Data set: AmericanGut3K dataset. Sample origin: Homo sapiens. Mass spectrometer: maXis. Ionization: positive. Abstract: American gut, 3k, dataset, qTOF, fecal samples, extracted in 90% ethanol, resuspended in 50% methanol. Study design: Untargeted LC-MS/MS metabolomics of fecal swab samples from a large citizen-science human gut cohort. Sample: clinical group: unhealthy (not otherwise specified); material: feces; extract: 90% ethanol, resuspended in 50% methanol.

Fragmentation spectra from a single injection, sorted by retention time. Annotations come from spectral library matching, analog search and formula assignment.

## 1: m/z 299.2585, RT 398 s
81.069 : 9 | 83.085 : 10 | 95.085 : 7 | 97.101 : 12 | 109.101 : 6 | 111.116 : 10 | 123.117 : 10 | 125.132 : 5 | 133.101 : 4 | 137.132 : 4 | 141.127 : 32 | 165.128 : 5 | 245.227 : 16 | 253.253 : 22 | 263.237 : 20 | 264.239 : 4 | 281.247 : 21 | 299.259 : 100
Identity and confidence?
Ion formula C18H35O3+; adduct and structure open. (p = 1.00).
Peak formulas, by exact mass: m/z 81.069 C6H9+ | m/z 83.085 C6H11+ | m/z 95.085 C7H11+ | m/z 97.101 C7H13+ | m/z 109.101 C8H13+ | m/z 111.116 C8H15+ | m/z 123.117 C9H15+ | m/z 125.132 C9H17+ | m/z 133.101 C10H13+ | m/z 137.132 C10H17+ | m/z 141.127 C9H17O+ | m/z 245.227 C18H29+ loss of 3 H2O | m/z 253.253 C17H33O+ loss of CH2O2 | m/z 263.237 C18H31O+ loss of 2 H2O | m/z 281.247 C18H33O2+ loss of H2O | m/z 299.259 C18H35O3+ precursor

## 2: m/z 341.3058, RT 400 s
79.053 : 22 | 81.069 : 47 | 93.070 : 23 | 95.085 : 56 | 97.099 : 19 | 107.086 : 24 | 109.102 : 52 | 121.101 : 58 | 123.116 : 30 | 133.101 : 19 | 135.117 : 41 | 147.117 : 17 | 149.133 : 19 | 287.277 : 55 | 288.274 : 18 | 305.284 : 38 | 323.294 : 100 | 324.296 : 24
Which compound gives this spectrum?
C21H41O3+; most likely C21H40O3 as [M+H]+. No structure assigned. (p = 0.98).
Peak formulas, by exact mass: m/z 79.053 C6H7+ | m/z 81.069 C6H9+ | m/z 93.070 C7H9+ | m/z 95.085 C7H11+ | m/z 107.086 C8H11+ | m/z 109.102 C8H13+ | m/z 121.101 C9H13+ | m/z 123.116 C9H15+ | m/z 133.101 C10H13+ | m/z 135.117 C10H15+ | m/z 147.117 C11H15+ | m/z 149.133 C11H17+ | m/z 305.284 C21H37O+ loss of 2 H2O | m/z 323.294 C21H39O2+ loss of H2O
Possible structures for C21H40O3 [M+H]+ (probability): henicosa-12,15-diene-1,2,4-triol, CCCCCC=CCC=CCCCCCCCC(O)CC(O)CO 0.27 | henicosa-12,15-diene-1,2,3-triol, CCCCCC=CCC=CCCCCCCCCC(O)C(O)CO 0.05 | something else 0.68

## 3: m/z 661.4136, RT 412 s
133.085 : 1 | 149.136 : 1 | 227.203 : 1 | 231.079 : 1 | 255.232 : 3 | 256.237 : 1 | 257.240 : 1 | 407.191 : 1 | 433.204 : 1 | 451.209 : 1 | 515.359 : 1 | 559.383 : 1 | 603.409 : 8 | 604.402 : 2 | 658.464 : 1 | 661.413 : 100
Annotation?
C32H62NaO12+; most likely C32H62O12 as [M+Na]+. No structure assigned. Class: Carboxylic acids and derivatives. (p = 0.95).
Peak formulas, by exact mass: m/z 133.085 C6H13O3+ | m/z 255.232 C16H31O2+ | m/z 407.191 C18H31O10+ | m/z 433.204 C18H34NaO10+ | m/z 515.359 C28H51O8+ | m/z 661.413 C32H62NaO12+ precursor
Possible structures for C32H62O12 [M+Na]+ (probability): CCCCCCCCCCCCCC(=O)OCCOCCOCCOCCOCCOCCOCCOCCOCC(=O)O (in silico) 0.23 | something else 0.77

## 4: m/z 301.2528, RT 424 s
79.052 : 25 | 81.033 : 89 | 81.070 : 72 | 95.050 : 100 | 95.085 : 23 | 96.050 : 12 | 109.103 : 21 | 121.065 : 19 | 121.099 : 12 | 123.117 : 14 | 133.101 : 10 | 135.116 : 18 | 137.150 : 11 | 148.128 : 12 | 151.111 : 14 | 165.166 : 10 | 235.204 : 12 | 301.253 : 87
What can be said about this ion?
Ion formula C21H33O+; adduct and structure open. (p = 0.98).
Peak formulas, by exact mass: m/z 81.033 C5H5O+ | m/z 81.070 C6H9+ | m/z 95.050 C6H7O+ | m/z 95.085 C7H11+ | m/z 121.065 C8H9O+ | m/z 123.117 C9H15+ | m/z 133.101 C10H13+ | m/z 135.116 C10H15+ | m/z 151.111 C10H15O+ | m/z 301.253 C21H33O+ precursor
Possible structures for C21H32O [M+H]+ (probability): Allylestrenol, C=CCC1(O)CCC2C3CCC4=CCCCC4C3CCC21C 0.18 | C=C1CC2C3CCC4=CCCCC4C3CCC2(C)C1(O)CC 0.08 | CC(C)=CCCC(C)=CCCC(C)=CCCc1ccoc1C 0.07 | something else 0.67

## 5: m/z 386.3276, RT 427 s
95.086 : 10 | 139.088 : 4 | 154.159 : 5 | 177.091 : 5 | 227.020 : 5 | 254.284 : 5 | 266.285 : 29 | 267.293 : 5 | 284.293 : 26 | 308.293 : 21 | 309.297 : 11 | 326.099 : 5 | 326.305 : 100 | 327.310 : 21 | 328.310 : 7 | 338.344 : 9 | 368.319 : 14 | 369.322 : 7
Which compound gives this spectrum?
Ion formula C22H44NO4+; adduct and structure open. Class: Carboxylic acids and derivatives. (p = 1.00).
Peak formulas, by exact mass: m/z 95.086 C7H11+ | m/z 154.159 C10H20N+ | m/z 177.091 C11H13O2+ | m/z 254.284 C17H36N+ | m/z 266.285 C18H36N+ | m/z 326.305 C20H40NO2+ loss of C2H4O2

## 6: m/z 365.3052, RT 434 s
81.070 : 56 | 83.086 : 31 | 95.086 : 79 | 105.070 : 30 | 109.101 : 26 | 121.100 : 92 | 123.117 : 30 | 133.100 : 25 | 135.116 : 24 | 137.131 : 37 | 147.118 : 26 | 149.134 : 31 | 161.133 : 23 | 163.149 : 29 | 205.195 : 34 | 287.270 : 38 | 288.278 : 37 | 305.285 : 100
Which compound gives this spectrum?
Ion formula C23H41O3+; adduct and structure open. (p = 1.00).
Peak formulas, by exact mass: m/z 81.070 C6H9+ | m/z 83.086 C6H11+ | m/z 95.086 C7H11+ | m/z 105.070 C8H9+ | m/z 109.101 C8H13+ | m/z 121.100 C9H13+ | m/z 123.117 C9H15+ | m/z 135.116 C10H15+ | m/z 163.149 C12H19+ | m/z 205.195 C15H25+ | m/z 305.285 C21H37O+ loss of C2H4O2

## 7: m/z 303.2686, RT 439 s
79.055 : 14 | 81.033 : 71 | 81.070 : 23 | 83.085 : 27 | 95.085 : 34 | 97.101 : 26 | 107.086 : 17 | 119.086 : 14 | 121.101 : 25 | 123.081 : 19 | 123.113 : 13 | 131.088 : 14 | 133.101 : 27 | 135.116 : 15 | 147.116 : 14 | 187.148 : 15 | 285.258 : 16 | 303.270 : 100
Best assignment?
Ion formula C21H35O+; adduct and structure open. (p = 1.00).
Peak formulas, by exact mass: m/z 79.055 C6H7+ | m/z 81.033 C5H5O+ | m/z 81.070 C6H9+ | m/z 83.085 C6H11+ | m/z 95.085 C7H11+ | m/z 97.101 C7H13+ | m/z 107.086 C8H11+ | m/z 119.086 C9H11+ | m/z 121.101 C9H13+ | m/z 123.081 C8H11O+ | m/z 133.101 C10H13+ | m/z 135.116 C10H15+ | m/z 147.116 C11H15+ | m/z 187.148 C14H19+ | m/z 285.258 C21H33+ loss of H2O | m/z 303.270 C21H35O+ precursor
Possible structures for C21H34O [M+H]+ (probability): 2-[(8Z,11Z)-heptadeca-8,11-dienyl]furan, CCCCCC=CCC=CCCCCCCCc1ccco1 0.11 | something else 0.89

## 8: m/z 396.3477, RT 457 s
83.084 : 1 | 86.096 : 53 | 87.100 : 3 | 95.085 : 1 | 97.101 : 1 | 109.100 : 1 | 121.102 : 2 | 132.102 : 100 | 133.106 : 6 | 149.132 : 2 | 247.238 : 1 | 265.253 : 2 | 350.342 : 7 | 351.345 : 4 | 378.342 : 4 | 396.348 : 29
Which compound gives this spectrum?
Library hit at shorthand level: FA 18:1 amide of leucine | C24H45NO3 | [M+H]+. Class: N-acyl amide.
Peak formulas, by exact mass: m/z 86.096 C5H12N+ | m/z 95.085 C7H11+ | m/z 97.101 C7H13+ | m/z 121.102 C9H13+ | m/z 132.102 C6H14NO2+ | m/z 149.132 C11H17+ | m/z 265.253 C18H33O+ | m/z 350.342 C23H44NO+ loss of CH2O2 | m/z 396.348 C24H46NO3+ precursor

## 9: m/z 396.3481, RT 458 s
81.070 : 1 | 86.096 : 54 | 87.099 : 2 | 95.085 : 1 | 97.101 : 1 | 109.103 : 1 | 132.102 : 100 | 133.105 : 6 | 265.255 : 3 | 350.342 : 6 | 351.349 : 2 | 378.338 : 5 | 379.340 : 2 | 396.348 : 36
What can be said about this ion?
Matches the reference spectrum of FA 18:1 amide of leucine: C24H45NO3, ion [M+H]+.
Peak formulas, by exact mass: m/z 86.096 C5H12N+ | m/z 132.102 C6H14NO2+ | m/z 350.342 C23H44NO+ loss of CH2O2 | m/z 396.348 C24H46NO3+ precursor

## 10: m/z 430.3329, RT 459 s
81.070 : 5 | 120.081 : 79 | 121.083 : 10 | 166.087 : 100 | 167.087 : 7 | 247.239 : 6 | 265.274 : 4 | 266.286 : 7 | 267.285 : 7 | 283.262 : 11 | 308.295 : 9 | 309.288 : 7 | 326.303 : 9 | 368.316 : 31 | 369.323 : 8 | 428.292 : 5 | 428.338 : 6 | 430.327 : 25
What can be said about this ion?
Ion formula C27H44NO3+; adduct and structure open. (p = 0.99).
Peak formulas, by exact mass: m/z 81.070 C6H9+ | m/z 120.081 C8H10N+ | m/z 166.087 C9H12NO2+ | m/z 308.295 C20H38NO+ | m/z 430.327 C27H44NO3+ precursor

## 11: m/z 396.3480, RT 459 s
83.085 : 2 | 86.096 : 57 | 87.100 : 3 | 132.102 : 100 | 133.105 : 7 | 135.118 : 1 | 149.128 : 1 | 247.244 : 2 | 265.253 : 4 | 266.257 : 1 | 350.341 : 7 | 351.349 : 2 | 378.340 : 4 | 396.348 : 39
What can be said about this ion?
FA 18:1 amide of leucine, C24H45NO3, [M+H]+ (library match). Class: N-acyl amide.
Peak formulas, by exact mass: m/z 83.085 C6H11+ | m/z 86.096 C5H12N+ | m/z 132.102 C6H14NO2+ | m/z 265.253 C18H33O+ | m/z 350.341 C23H44NO+ loss of CH2O2 | m/z 396.348 C24H46NO3+ precursor

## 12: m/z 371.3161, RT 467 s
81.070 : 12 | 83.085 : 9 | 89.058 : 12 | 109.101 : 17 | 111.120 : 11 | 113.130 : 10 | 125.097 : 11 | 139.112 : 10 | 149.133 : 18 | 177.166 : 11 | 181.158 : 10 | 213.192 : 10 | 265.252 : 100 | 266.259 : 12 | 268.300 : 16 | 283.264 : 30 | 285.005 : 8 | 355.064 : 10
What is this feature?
Ion formula C22H43O4+; adduct and structure open. (p = 0.94).
Peak formulas, by exact mass: m/z 81.070 C6H9+ | m/z 83.085 C6H11+ | m/z 109.101 C8H13+ | m/z 125.097 C8H13O+ | m/z 139.112 C9H15O+ | m/z 149.133 C11H17+ | m/z 181.158 C12H21O+ | m/z 265.252 C18H33O+ | m/z 283.264 C18H35O2+ loss of C4H8O2
